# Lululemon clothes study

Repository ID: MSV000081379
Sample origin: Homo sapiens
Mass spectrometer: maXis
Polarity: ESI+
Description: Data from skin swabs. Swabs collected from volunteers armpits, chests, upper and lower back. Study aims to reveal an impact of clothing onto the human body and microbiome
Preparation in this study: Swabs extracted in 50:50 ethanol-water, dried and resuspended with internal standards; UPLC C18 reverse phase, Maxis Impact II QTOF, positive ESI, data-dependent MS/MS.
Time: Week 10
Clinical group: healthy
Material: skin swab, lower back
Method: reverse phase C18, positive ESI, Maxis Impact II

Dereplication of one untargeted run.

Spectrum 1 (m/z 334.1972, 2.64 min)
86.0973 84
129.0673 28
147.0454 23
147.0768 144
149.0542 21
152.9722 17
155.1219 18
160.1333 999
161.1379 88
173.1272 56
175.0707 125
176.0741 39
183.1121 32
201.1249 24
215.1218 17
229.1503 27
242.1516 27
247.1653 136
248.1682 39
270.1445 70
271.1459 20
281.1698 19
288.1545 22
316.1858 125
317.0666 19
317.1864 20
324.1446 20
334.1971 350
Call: Ion C14H28N3O6+, likely [M+H]+ of C14H27N3O6; structure open. Estimated probability 0.97.
Possible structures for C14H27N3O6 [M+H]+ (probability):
  CCOC(=O)C(CC(C)C)NC(=O)C(CO)NC(=O)C(N)CO (in silico) (0.12)
  something else (0.88)
Annotated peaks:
  334.1971 C14H28N3O6+ precursor
  316.1858 C14H26N3O5+ (H2O lost)
  270.1445 C12H20N3O4+ (C2H8O2 lost)
  247.1653 C11H23N2O4+ (C3H5NO2 lost)
  175.0707 C6H11N2O4+ (C8H17NO2 lost)
  173.1272 C8H17N2O2+ (C6H11NO4 lost)
  160.1333 C8H18NO2+ (C6H10N2O4 lost)
  147.0768 C5H11N2O3+ (C9H17NO3 lost)
  86.0973 C5H12N+

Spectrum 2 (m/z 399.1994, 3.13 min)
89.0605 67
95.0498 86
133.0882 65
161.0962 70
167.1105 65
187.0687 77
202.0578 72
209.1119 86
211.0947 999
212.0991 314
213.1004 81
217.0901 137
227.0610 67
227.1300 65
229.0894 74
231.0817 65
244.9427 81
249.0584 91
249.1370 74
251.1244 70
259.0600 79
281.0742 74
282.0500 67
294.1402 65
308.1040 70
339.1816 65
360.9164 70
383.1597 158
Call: The ion is C18H32NaO8+. Another ion of the same compound would help confirm this. Estimated probability 0.98.
Annotated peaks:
  251.1244 C12H20NaO4+ (C6H12O4 lost)
  231.0817 C8H16NaO6+ (C10H16O2 lost)
  229.0894 C7H17O8+ (C11H15Na lost)
  227.1300 C12H19O4+ (C6H13NaO4 lost)
  161.0962 C11H13O+
  95.0498 C6H7O+
  89.0605 C4H9O2+

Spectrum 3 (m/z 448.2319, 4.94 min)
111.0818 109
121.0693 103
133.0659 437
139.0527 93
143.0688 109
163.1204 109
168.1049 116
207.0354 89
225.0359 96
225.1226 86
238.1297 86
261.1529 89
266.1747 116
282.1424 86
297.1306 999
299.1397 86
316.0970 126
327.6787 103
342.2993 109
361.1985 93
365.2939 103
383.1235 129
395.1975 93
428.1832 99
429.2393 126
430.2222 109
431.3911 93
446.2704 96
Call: The ion is C24H34NO7+. Another ion of the same compound would help confirm this. Estimated probability 0.95.
Annotated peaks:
  430.2222 C24H32NO6+ (H2O lost)
  361.1985 C21H29O5+ (C3H5NO2 lost)
  299.1397 C22H19O+ (C2H15NO6 lost)
  297.1306 C15H21O6+ (C9H13NO lost)
  266.1747 C15H24NO3+ (C9H10O4 lost)
  238.1297 C9H20NO6+
  143.0688 C7H11O3+
  139.0527 C11H7+
  133.0659 C9H9O+
  111.0818 C7H11O+

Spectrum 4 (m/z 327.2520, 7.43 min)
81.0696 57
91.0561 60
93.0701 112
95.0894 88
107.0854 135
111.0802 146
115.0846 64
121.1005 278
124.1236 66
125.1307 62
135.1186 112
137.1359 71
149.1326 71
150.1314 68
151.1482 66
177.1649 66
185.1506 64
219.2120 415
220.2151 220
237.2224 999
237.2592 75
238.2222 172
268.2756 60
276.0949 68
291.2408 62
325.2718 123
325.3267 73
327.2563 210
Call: The ion is C19H35O4+. Estimated probability 0.95.
Annotated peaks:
  327.2563 C19H35O4+ precursor
  237.2592 C17H33+ (C2H2O4 lost)
  237.2224 C16H29O+ (C3H6O3 lost)
  219.2120 C16H27+ (C3H8O4 lost)
  177.1649 C13H21+ (C6H14O4 lost)
  151.1482 C11H19+ (C8H16O4 lost)
  149.1326 C11H17+ (C8H18O4 lost)
  135.1186 C10H15+ (C9H20O4 lost)
  125.1307 C9H17+
  121.1005 C9H13+
  111.0802 C7H11O+
  107.0854 C8H11+
  93.0701 C7H9+
  91.0561 C7H7+
  81.0696 C6H9+
